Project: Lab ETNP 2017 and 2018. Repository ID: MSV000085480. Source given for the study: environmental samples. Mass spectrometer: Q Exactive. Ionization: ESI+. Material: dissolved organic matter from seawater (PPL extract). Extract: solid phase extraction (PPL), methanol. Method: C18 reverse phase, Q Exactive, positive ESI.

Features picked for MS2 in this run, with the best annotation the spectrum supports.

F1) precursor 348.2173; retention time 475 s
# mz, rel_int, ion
348.2180, 999, C20H30NO4+ (precursor)
331.2147, 168, C20H29NO3+•
331.1531, 29, 
330.2064, 213, C20H28NO3+ (H2O lost)
316.1855, 38, 
306.1704, 26, C17H24NO4+ (C3H6 lost)
302.2128, 27, C19H28NO2+ (CH2O2 lost)
302.1790, 46, 
292.1544, 69, C16H22NO4+ (C4H8 lost)
288.1633, 29, 
284.2021, 57, C19H26NO+ (CH2O2 + H2O lost)
278.1756, 27, C16H24NO3+ (C4H6O lost)
260.1649, 485, C16H22NO2+ (C4H8O2 lost)
214.1584, 37, C15H20N+ (C5H10O4 lost)
197.1330, 32, C15H17+ (C5H13NO4 lost)
195.1382, 20, C12H19O2+ (C8H11NO2 lost)
185.1175, 33, C10H17O3+ (C10H13NO lost)
183.1172, 19, C14H15+ (C6H15NO4 lost)
171.1019, 33, C9H15O3+ (C11H15NO lost)
167.0706, 28, C9H11O3+ (C11H19NO lost)
163.1117, 23, C11H15O+ (C9H15NO3 lost)
157.1015, 23, C12H13+ (C8H17NO4 lost)
153.0909, 28, C9H13O2+ (C11H17NO2 lost)
149.0966, 21, C10H13O+ (C10H17NO3 lost)
139.0755, 26, C8H11O2+
133.1016, 24, C10H13+
121.1013, 46, C9H13+
111.0443, 39, C6H7O2+
109.1013, 26, C8H13+
107.0856, 49, C8H11+
105.0702, 24, C8H9+
97.0650, 25, C6H9O+
95.0854, 37, C7H11+
93.0701, 23, C7H9+
81.0702, 23, C6H9+
79.0546, 22, C6H7+
ID: Ion formula C20H30NO4+; adduct and structure open.

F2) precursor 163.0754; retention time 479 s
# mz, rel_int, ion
163.0754, 249, C10H11O2+ (precursor)
135.0441, 45, C8H7O2+ (C2H4 lost)
133.0285, 56, C8H5O2+ (C2H6 lost)
105.0336, 999, C7H5O+ (C3H6O lost)
95.0492, 64, C6H7O+ (C4H4O lost)
ID: Ion formula C10H11O2+; adduct and structure open.

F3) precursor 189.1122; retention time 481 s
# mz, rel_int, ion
175.0966, 165, C8H15O4+ (CH2 lost)
157.0860, 94, C8H13O3+ (CH4O lost)
143.0704, 999, C7H11O3+ (C2H6O lost)
129.0911, 208, C7H13O2+ (C2H4O2 lost)
125.0961, 53, C8H13O+ (CH2O2 + H2O lost)
125.0598, 85, C7H9O2+ (C2H8O2 lost)
111.0805, 827, C7H11O+ (C2H6O3 lost)
97.1013, 52, C7H13+ (C2H4O4 lost)
97.0649, 218, C6H9O+ (C3H8O3 lost)
87.0806, 56, C5H11O+ (C4H6O3 lost)
79.0545, 115, C6H7+ (C3H10O4 lost)
ID: Likely formula C9H16O4 ([M+H]+, ion C9H17O4+).

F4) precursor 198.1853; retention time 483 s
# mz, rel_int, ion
198.1854, 999, C12H24NO+ (precursor)
181.1589, 494, C12H21O+ (NH3 lost)
163.1484, 922, C12H19+ (H2O + NH3 lost)
162.1358, 53, 
156.1752, 109, C10H22N+ (C2H2O lost)
151.9789, 69, 
139.1479, 56, C10H19+ (C2H5NO lost)
139.1119, 64, C9H15O+ (C3H9N lost)
138.0998, 144, 
135.1169, 100, C10H15+ (C2H9NO lost)
134.1051, 61, 
133.9673, 55, 
128.1071, 102, C7H14NO+ (C5H10 lost)
125.0965, 135, C8H13O+ (C4H11N lost)
124.0841, 55, 
123.1169, 116, C9H15+ (C3H9NO lost)
121.1012, 277, C9H13+ (C3H11NO lost)
120.0890, 102, 
114.0916, 221, C6H12NO+ (C6H12 lost)
111.0805, 220, C7H11O+ (C5H13N lost)
109.1013, 177, C8H13+ (C4H11NO lost)
107.0856, 337, C8H11+ (C4H13NO lost)
100.0758, 231, C5H10NO+ (C7H14 lost)
99.0804, 62, C6H11O+ (C6H13N lost)
97.1013, 532, C7H13+ (C5H11NO lost)
97.0649, 260, C6H9O+ (C6H15N lost)
95.0856, 271, C7H11+ (C5H13NO lost)
93.0699, 148, C7H9+ (C5H15NO lost)
92.0576, 54, 
91.0544, 423, C7H7+ (C5H17NO lost)
86.0603, 188, C4H8NO+ (C8H16 lost)
85.0651, 66, C5H9O+ (C7H15N lost)
83.0857, 774, C6H11+ (C6H13NO lost)
83.0495, 53, C5H7O+ (C7H17N lost)
81.0701, 368, C6H9+ (C6H15NO lost)
79.0545, 76, C6H7+ (C6H17NO lost)
ID: Ion formula C12H24NO+; adduct and structure open.

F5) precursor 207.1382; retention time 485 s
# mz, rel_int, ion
207.1381, 990, C13H19O2+ (precursor)
189.1275, 327, C13H17O+ (H2O lost)
189.0915, 179, 
179.1431, 101, C12H19O+ (CO lost)
171.1170, 125, C13H15+ (2 H2O lost)
165.1276, 54, C11H17O+ (C2H2O lost)
165.0912, 63, C10H13O2+ (C3H6 lost)
161.1327, 999, C12H17+ (CH2O2 lost)
161.0964, 99, C11H13O+ (C2H6O lost)
161.0601, 65, 
151.0756, 42, C9H11O2+ (C4H8 lost)
149.0962, 87, C10H13O+ (C3H6O lost)
147.1169, 265, C11H15+ (C2H4O2 lost)
147.0807, 78, C10H11O+ (C3H8O lost)
145.1013, 115, C11H13+ (C2H6O2 lost)
143.0858, 62, C11H11+ (C2H8O2 lost)
137.0965, 60, C9H13O+ (C4H6O lost)
133.1013, 280, C10H13+ (C3H6O2 lost)
129.0699, 41, C10H9+ (C3H10O2 lost)
125.0597, 42, C7H9O2+ (C6H10 lost)
123.0805, 361, C8H11O+ (C5H8O lost)
121.1013, 113, C9H13+ (C4H6O2 lost)
119.0857, 398, C9H11+ (C4H8O2 lost)
109.0649, 95, C7H9O+ (C6H10O lost)
107.0856, 119, C8H11+ (C5H8O2 lost)
105.0700, 284, C8H9+ (C5H10O2 lost)
97.0649, 93, C6H9O+ (C7H10O lost)
95.0857, 150, C7H11+ (C6H8O2 lost)
95.0493, 64, C6H7O+ (C7H12O lost)
93.0700, 131, C7H9+ (C6H10O2 lost)
91.0543, 159, C7H7+ (C6H12O2 lost)
81.0701, 159, C6H9+ (C7H10O2 lost)
79.0545, 105, C6H7+ (C7H12O2 lost)
ID: Ion formula C13H19O2+; adduct and structure open.

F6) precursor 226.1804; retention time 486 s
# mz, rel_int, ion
226.1804, 999, C13H24NO2+ (precursor)
208.1697, 76, C13H22NO+ (H2O lost)
208.1413, 45, 
198.1853, 104, 
190.1590, 43, C13H20N+ (2 H2O lost)
181.1587, 121, C12H21O+ (CH3NO lost)
180.1748, 808, C12H22N+ (CH2O2 lost)
173.1326, 103, C13H17+ (2 H2O + NH3 lost)
163.1482, 371, C12H19+ (CH5NO2 lost)
138.1278, 64, C9H16N+ (C4H8O2 lost)
135.1169, 54, C10H15+ (C3H9NO2 lost)
131.0856, 54, C10H11+ (C3H13NO2 lost)
125.0962, 42, C8H13O+ (C5H11NO lost)
124.1121, 98, C8H14N+ (C5H10O2 lost)
123.1169, 35, C9H15+ (C4H9NO2 lost)
121.1012, 188, C9H13+ (C4H11NO2 lost)
114.0914, 61, C6H12NO+ (C7H12O lost)
111.0805, 80, C7H11O+ (C6H13NO lost)
110.0966, 59, C7H12N+ (C6H12O2 lost)
109.1012, 58, C8H13+ (C5H11NO2 lost)
107.0856, 217, C8H11+ (C5H13NO2 lost)
100.0757, 58, C5H10NO+ (C8H14O lost)
97.1012, 184, C7H13+ (C6H11NO2 lost)
97.0649, 82, C6H9O+ (C7H15NO lost)
95.0856, 255, C7H11+ (C6H13NO2 lost)
93.0700, 129, C7H9+ (C6H15NO2 lost)
86.0601, 37, 
85.0649, 33, C5H9O+ (C8H15NO lost)
83.0857, 273, C6H11+ (C7H13NO2 lost)
81.0701, 298, C6H9+ (C7H15NO2 lost)
79.0544, 69, C6H7+ (C7H17NO2 lost)
ID: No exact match. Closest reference: Brassylic acid, O=C(O)CCCCCCCCCCCC(=O)O ([M+H-H2O]+ 227.1642), shifted by -0.9840 (+HN -O). Ion formula C13H24NO2+. Reads as O replaced by NH (such as acid to amide). The formula is firmer than the structure.

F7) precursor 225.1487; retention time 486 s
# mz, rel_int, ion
225.1486, 149, C13H21O3+ (precursor)
207.1382, 999, C13H19O2+ (H2O lost)
189.1276, 168, C13H17O+ (2 H2O lost)
179.1432, 165, C12H19O+ (CH2O2 lost)
171.1168, 75, C13H15+ (3 H2O lost)
165.1278, 57, C11H17O+ (C2H4O2 lost)
165.0912, 225, C10H13O2+ (C3H8O lost)
161.1327, 445, C12H17+ (CH2O2 + H2O lost)
151.1116, 41, C10H15O+ (C3H6O2 lost)
149.0960, 46, C10H13O+ (C3H8O2 lost)
147.1170, 153, C11H15+ (C2H6O3 lost)
145.1012, 49, C11H13+ (C2H8O3 lost)
141.0912, 98, C8H13O2+ (C5H8O lost)
137.0963, 81, C9H13O+ (C4H8O2 lost)
133.1013, 131, C10H13+ (C3H8O3 lost)
123.1169, 42, C9H15+ (C4H6O3 lost)
123.0805, 233, C8H11O+ (C5H10O2 lost)
121.1013, 109, C9H13+ (C4H8O3 lost)
119.0857, 191, C9H11+ (C4H10O3 lost)
109.1013, 173, C8H13+ (C5H8O3 lost)
109.0649, 91, C7H9O+ (C6H12O2 lost)
107.0856, 94, C8H11+ (C5H10O3 lost)
105.0700, 128, C8H9+ (C5H12O3 lost)
97.0649, 121, C6H9O+ (C7H12O2 lost)
95.0856, 162, C7H11+ (C6H10O3 lost)
93.0700, 78, C7H9+ (C6H12O3 lost)
91.0543, 78, C7H7+ (C6H14O3 lost)
85.0650, 47, C5H9O+ (C8H12O2 lost)
81.0701, 138, C6H9+ (C7H12O3 lost)
79.0544, 61, C6H7+ (C7H14O3 lost)
ID: Ion formula C13H21O3+; adduct and structure open.

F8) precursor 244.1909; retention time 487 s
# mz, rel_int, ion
226.1804, 999, C13H24NO2+ (H2O lost)
208.1697, 55, C13H22NO+ (2 H2O lost)
208.1415, 51, 
198.1853, 57, C12H24NO+ (CH2O2 lost)
181.1588, 65, C12H21O+ (CH5NO2 lost)
180.1748, 323, C12H22N+ (CH2O2 + H2O lost)
173.1327, 48, C13H17+ (H9NO3 lost)
163.1483, 161, C12H19+ (CH7NO3 lost)
121.1012, 66, C9H13+ (C4H13NO3 lost)
107.0856, 72, C8H11+ (C5H15NO3 lost)
97.1012, 58, C7H13+ (C6H13NO3 lost)
95.0856, 79, C7H11+ (C6H15NO3 lost)
83.0857, 80, C6H11+ (C7H15NO3 lost)
81.0701, 99, C6H9+ (C7H17NO3 lost)
ID: Likely formula C13H25NO3 ([M+H]+, ion C13H26NO3+).
Structure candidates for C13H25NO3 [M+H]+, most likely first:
13-amino-13-oxotridecanoic acid, NC(=O)CCCCCCCCCCCC(=O)O (in silico): 0.21
none of these: 0.79

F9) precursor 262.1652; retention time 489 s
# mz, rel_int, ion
230.0815, 52, 
213.1124, 484, C11H17O4+ (CH7NO lost)
199.0967, 444, C10H15O4+ (C2H9NO lost)
185.1174, 60, C10H17O3+ (C2H7NO2 lost)
181.0861, 473, C10H13O3+ (C2H11NO2 lost)
171.1018, 43, C9H15O3+ (C3H9NO2 lost)
167.1069, 93, C10H15O2+ (C2H9NO3 lost)
153.0912, 999, C9H13O2+ (C3H11NO3 lost)
135.0806, 130, C9H11O+ (C3H13NO4 lost)
125.0962, 202, C8H13O+ (C4H11NO4 lost)
107.0856, 148, C8H11+ (C4H13NO5 lost)
93.0700, 51, C7H9+ (C5H15NO5 lost)
ID: Ion formula C12H24NO5+; adduct and structure open.

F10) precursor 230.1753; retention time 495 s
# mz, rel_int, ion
213.1487, 371, C12H21O3+ (NH3 lost)
198.1489, 999, C11H20NO2+ (CH4O lost)
195.1741, 64, 
195.1381, 933, C12H19O2+ (H2O + NH3 lost)
180.1380, 49, C11H18NO+ (CH6O2 lost)
177.1634, 93, 
177.1275, 370, C12H17O+ (2 H2O + NH3 lost)
170.1538, 64, C10H20NO+ (C2H4O2 lost)
163.1118, 63, C11H15O+ (CH9NO2 lost)
159.1169, 123, C12H15+ (H9NO3 lost)
153.1274, 229, C10H17O+ (C2H7NO2 lost)
152.1434, 193, C10H18N+ (C2H6O3 lost)
149.1325, 117, C11H17+ (CH7NO3 lost)
139.1118, 84, C9H15O+ (C3H9NO2 lost)
137.0962, 42, C9H13O+ (C3H11NO2 lost)
135.1169, 454, C10H15+ (C2H9NO3 lost)
123.0805, 87, C8H11O+ (C4H13NO2 lost)
121.1013, 500, C9H13+ (C3H11NO3 lost)
119.0856, 239, C9H11+ (C3H13NO3 lost)
111.1169, 46, C8H15+ (C4H9NO3 lost)
111.0805, 186, C7H11O+ (C5H13NO2 lost)
109.1013, 58, C8H13+ (C4H11NO3 lost)
107.0857, 131, C8H11+ (C4H13NO3 lost)
105.0700, 53, C8H9+ (C4H15NO3 lost)
97.1012, 60, C7H13+ (C5H11NO3 lost)
97.0649, 121, C6H9O+ (C6H15NO2 lost)
95.0856, 115, C7H11+ (C5H13NO3 lost)
93.0699, 149, C7H9+ (C5H15NO3 lost)
83.0857, 69, C6H11+ (C6H13NO3 lost)
81.0701, 93, C6H9+ (C6H15NO3 lost)
79.0544, 71, C6H7+ (C6H17NO3 lost)
75.0443, 51, C3H7O2+ (C9H17NO lost)
ID: Ion formula C12H24NO3+; adduct and structure open.

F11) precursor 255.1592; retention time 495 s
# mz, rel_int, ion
255.1597, 403, C14H23O4+ (precursor)
237.1488, 999, C14H21O3+ (H2O lost)
223.1334, 139, C13H19O3+ (CH4O lost)
219.1382, 940, C14H19O2+ (2 H2O lost)
209.1537, 550, C13H21O2+ (CH2O2 lost)
201.1276, 444, C14H17O+ (3 H2O lost)
191.1432, 252, C13H19O+ (CH2O2 + H2O lost)
191.0590, 279, 
183.1170, 310, C14H15+ (H8O4 lost)
181.1589, 368, C12H21O+ (C2H2O3 lost)
177.1275, 360, C12H17O+ (C2H6O3 lost)
173.1327, 308, C13H17+ (CH6O4 lost)
163.1481, 122, C12H19+ (C2H4O4 lost)
159.1170, 361, C12H15+ (C2H8O4 lost)
151.0281, 117, 
149.1327, 231, C11H17+ (C3H6O4 lost)
139.0754, 240, C8H11O2+ (C6H12O2 lost)
135.1169, 161, C10H15+ (C4H8O4 lost)
135.0804, 178, C9H11O+ (C5H12O3 lost)
133.1012, 119, C10H13+ (C4H10O4 lost)
133.0173, 140, 
131.0857, 162, C10H11+ (C4H12O4 lost)
125.0598, 285, C7H9O2+ (C7H14O2 lost)
123.0806, 160, C8H11O+ (C6H12O3 lost)
121.1013, 211, C9H13+ (C5H10O4 lost)
121.0649, 112, C8H9O+ (C6H14O3 lost)
119.0857, 124, C9H11+ (C5H12O4 lost)
111.0442, 773, C6H7O2+ (C8H16O2 lost)
109.1013, 154, C8H13+ (C6H10O4 lost)
107.0856, 221, C8H11+ (C6H12O4 lost)
97.0649, 180, C6H9O+ (C8H14O3 lost)
95.0856, 337, C7H11+ (C7H12O4 lost)
93.0700, 270, C7H9+ (C7H14O4 lost)
83.0493, 180, C5H7O+ (C9H16O3 lost)
81.0701, 358, C6H9+ (C8H14O4 lost)
79.0544, 126, C6H7+ (C8H16O4 lost)
ID: Ion formula C14H23O4+; adduct and structure open.

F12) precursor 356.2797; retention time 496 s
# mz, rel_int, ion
356.2808, 999, C20H38NO4+ (precursor)
339.1814, 21, 
321.1705, 33, 
303.1599, 16, 
293.1760, 16, 
275.1644, 18, 
217.1432, 34, C11H21O4+ (C9H17N lost)
140.1435, 148, C9H18N+
139.1120, 16, C9H15O+
123.1169, 258, C9H15+
121.1014, 15, C9H13+
109.1015, 11, C8H13+
99.0441, 21, C5H7O2+
95.0859, 25, C7H11+
84.0809, 63, C5H10N+
81.0701, 111, C6H9+
ID: Likely formula C20H37NO4 ([M+H]+, ion C20H38NO4+). Likely class: Fatty Acyls.

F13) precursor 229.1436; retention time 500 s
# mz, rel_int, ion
211.1330, 216, C12H19O3+ (H2O lost)
197.1173, 72, C11H17O3+ (CH4O lost)
183.1380, 88, C11H19O2+ (CH2O2 lost)
179.1067, 999, C11H15O2+ (CH6O2 lost)
161.0962, 116, C11H13O+ (CH8O3 lost)
151.1119, 617, C10H15O+ (C2H6O3 lost)
133.1013, 448, C10H13+ (C2H8O4 lost)
123.1169, 44, C9H15+ (C3H6O4 lost)
119.0856, 61, C9H11+ (C3H10O4 lost)
109.1012, 93, C8H13+ (C4H8O4 lost)
107.0856, 62, C8H11+ (C4H10O4 lost)
105.0700, 65, C8H9+ (C4H12O4 lost)
91.0543, 42, C7H7+ (C5H14O4 lost)
81.0701, 43, C6H9+ (C6H12O4 lost)
ID: Likely formula C12H20O4 ([M+H]+, ion C12H21O4+).

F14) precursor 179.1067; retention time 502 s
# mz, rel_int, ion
179.1068, 720, C11H15O2+ (precursor)
161.1327, 83, 
161.0962, 276, C11H13O+ (H2O lost)
151.1120, 999, C10H15O+ (CO lost)
143.0859, 74, C11H11+ (2 H2O lost)
137.0963, 88, C9H13O+ (C2H2O lost)
137.0601, 49, C8H9O2+ (C3H6 lost)
133.1013, 938, C10H13+ (CH2O2 lost)
123.1170, 51, C9H15+ (C2O2 lost)
123.0806, 84, C8H11O+ (C3H4O lost)
121.1014, 50, C9H13+ (C2H2O2 lost)
119.0857, 187, C9H11+ (C2H4O2 lost)
109.1014, 63, C8H13+ (C3H2O2 lost)
109.0650, 77, C7H9O+ (C4H6O lost)
107.0856, 108, C8H11+ (C3H4O2 lost)
105.0700, 344, C8H9+ (C3H6O2 lost)
105.0336, 65, C7H5O+ (C4H10O lost)
95.0856, 88, C7H11+ (C4H4O2 lost)
95.0493, 69, C6H7O+ (C5H8O lost)
93.0699, 97, C7H9+ (C4H6O2 lost)
91.0543, 168, C7H7+ (C4H8O2 lost)
81.0701, 118, C6H9+ (C5H6O2 lost)
79.0545, 77, C6H7+ (C5H8O2 lost)
ID: Ion formula C11H15O2+; adduct and structure open. Possibly an in-source product of F13.

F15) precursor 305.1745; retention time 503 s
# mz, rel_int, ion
305.1738, 999, C18H25O4+ (precursor)
287.1645, 227, C18H23O3+ (H2O lost)
269.1541, 69, C18H21O2+ (2 H2O lost)
259.1707, 139, 
259.1322, 55, C16H19O3+ (C2H6O lost)
247.1334, 50, C15H19O3+ (C3H6O lost)
245.1540, 109, C16H21O2+ (C2H4O2 lost)
245.1171, 55, C15H17O3+ (C3H8O lost)
241.1590, 76, C17H21O+ (CH2O2 + H2O lost)
227.1433, 68, C16H19O+ (C2H6O3 lost)
203.1071, 103, C13H15O2+ (C5H10O2 lost)
201.1273, 108, C14H17O+ (C4H8O3 lost)
199.1486, 55, C15H19+ (C3H6O4 lost)
199.1120, 52, C14H15O+ (C4H10O3 lost)
187.1124, 66, C13H15O+ (C5H10O3 lost)
185.1322, 66, C14H17+ (C4H8O4 lost)
185.0966, 48, C13H13O+ (C5H12O3 lost)
184.9460, 109, 
175.1115, 52, C12H15O+ (C6H10O3 lost)
173.1325, 61, C13H17+ (C5H8O4 lost)
173.0963, 147, C12H13O+ (C6H12O3 lost)
171.1169, 93, C13H15+ (C5H10O4 lost)
163.0757, 54, C10H11O2+ (C8H14O2 lost)
161.0965, 56, C11H13O+ (C7H12O3 lost)
160.0885, 86, C11H12O+•
159.1170, 80, C12H15+ (C6H10O4 lost)
157.1014, 87, C12H13+ (C6H12O4 lost)
145.1016, 73, C11H13+ (C7H12O4 lost)
145.0648, 77, C10H9O+ (C8H16O3 lost)
143.0857, 61, C11H11+ (C7H14O4 lost)
135.0805, 51, C9H11O+ (C9H14O3 lost)
133.1014, 64, C10H13+ (C8H12O4 lost)
121.0650, 68, C8H9O+ (C10H16O3 lost)
119.0857, 84, C9H11+ (C9H14O4 lost)
118.0780, 53, C9H10+•
107.0858, 55, C8H11+ (C10H14O4 lost)
ID: Ion formula C18H25O4+; adduct and structure open.

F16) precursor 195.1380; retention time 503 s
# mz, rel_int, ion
195.1378, 761, C12H19O2+ (precursor)
177.1275, 949, C12H17O+ (H2O lost)
177.0918, 129, 
163.0386, 111, 
159.1170, 421, C12H15+ (2 H2O lost)
153.1025, 324, 
153.0911, 111, C9H13O2+ (C3H6 lost)
149.1327, 451, C11H17+ (CH2O2 lost)
149.0964, 250, C10H13O+ (C2H6O lost)
140.0593, 174, 
139.1118, 91, C9H15O+ (C3H4O lost)
137.0964, 340, C9H13O+ (C3H6O lost)
135.1170, 763, C10H15+ (C2H4O2 lost)
135.0806, 325, C9H11O+ (C3H8O lost)
133.1012, 146, C10H13+ (C2H6O2 lost)
131.0856, 170, C10H11+ (C2H8O2 lost)
131.0545, 105, 
123.0806, 498, C8H11O+ (C4H8O lost)
121.1013, 999, C9H13+ (C3H6O2 lost)
121.0650, 163, C8H9O+ (C4H10O lost)
119.0857, 630, C9H11+ (C3H8O2 lost)
117.0701, 172, C9H9+ (C3H10O2 lost)
111.0806, 259, C7H11O+ (C5H8O lost)
109.1012, 160, C8H13+ (C4H6O2 lost)
109.0649, 356, C7H9O+ (C5H10O lost)
107.0857, 592, C8H11+ (C4H8O2 lost)
105.0701, 439, C8H9+ (C4H10O2 lost)
97.0650, 237, C6H9O+ (C6H10O lost)
95.0857, 323, C7H11+ (C5H8O2 lost)
95.0493, 274, C6H7O+ (C6H12O lost)
93.0700, 695, C7H9+ (C5H10O2 lost)
91.0543, 172, C7H7+ (C5H12O2 lost)
89.0599, 135, 
81.0701, 342, C6H9+ (C6H10O2 lost)
79.0545, 387, C6H7+ (C6H12O2 lost)
75.0444, 175, C3H7O2+ (C9H12 lost)
ID: Ion formula C12H19O2+; adduct and structure open.

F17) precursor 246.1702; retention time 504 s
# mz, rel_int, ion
229.1438, 188, C12H21O4+ (NH3 lost)
215.1281, 100, C11H19O4+ (CH5N lost)
211.1331, 410, C12H19O3+ (H2O + NH3 lost)
197.1174, 62, C11H17O3+ (CH7NO lost)
183.1381, 75, C11H19O2+ (CH5NO2 lost)
179.1068, 999, C11H15O2+ (CH9NO2 lost)
161.0963, 75, C11H13O+ (CH11NO3 lost)
151.1119, 399, C10H15O+ (C2H9NO3 lost)
133.1013, 277, C10H13+ (C2H11NO4 lost)
109.1013, 54, C8H13+ (C4H11NO4 lost)
ID: Ion formula C12H24NO4+; adduct and structure open.

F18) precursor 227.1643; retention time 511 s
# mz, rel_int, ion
227.1650, 49, C13H23O3+ (precursor)
209.1537, 999, C13H21O2+ (H2O lost)
195.1018, 44, 
191.1431, 431, C13H19O+ (2 H2O lost)
181.1587, 52, C12H21O+ (CH2O2 lost)
173.1326, 355, C13H17+ (3 H2O lost)
167.1432, 88, C11H19O+ (C2H4O2 lost)
163.1483, 388, C12H19+ (CH2O2 + H2O lost)
163.1118, 47, C11H15O+ (C2H8O2 lost)
151.1118, 94, C10H15O+ (C3H8O2 lost)
149.1326, 829, C11H17+ (C2H6O3 lost)
149.0964, 146, C10H13O+ (C3H10O2 lost)
147.1169, 170, C11H15+ (C2H8O3 lost)
145.1013, 68, C11H13+ (C2H10O3 lost)
135.1168, 107, C10H15+ (C3H8O3 lost)
133.1012, 393, C10H13+ (C3H10O3 lost)
131.0856, 119, C10H11+ (C3H12O3 lost)
125.0963, 45, C8H13O+ (C5H10O2 lost)
123.1169, 112, C9H15+ (C4H8O3 lost)
121.1013, 126, C9H13+ (C4H10O3 lost)
119.0855, 51, C9H11+ (C4H12O3 lost)
113.0597, 72, C6H9O2+ (C7H14O lost)
111.0805, 55, C7H11O+ (C6H12O2 lost)
111.0441, 145, C6H7O2+ (C7H16O lost)
109.1013, 67, C8H13+ (C5H10O3 lost)
107.0856, 209, C8H11+ (C5H12O3 lost)
105.0700, 104, C8H9+ (C5H14O3 lost)
100.1121, 51, 
99.0805, 68, C6H11O+ (C7H12O2 lost)
97.0649, 148, C6H9O+ (C7H14O2 lost)
95.0856, 146, C7H11+ (C6H12O3 lost)
93.0700, 158, C7H9+ (C6H14O3 lost)
91.0542, 76, C7H7+ (C6H16O3 lost)
85.0649, 101, C5H9O+ (C8H14O2 lost)
81.0701, 225, C6H9+ (C7H14O3 lost)
79.0544, 65, C6H7+ (C7H16O3 lost)
ID: Ion formula C13H23O3+; adduct and structure open.
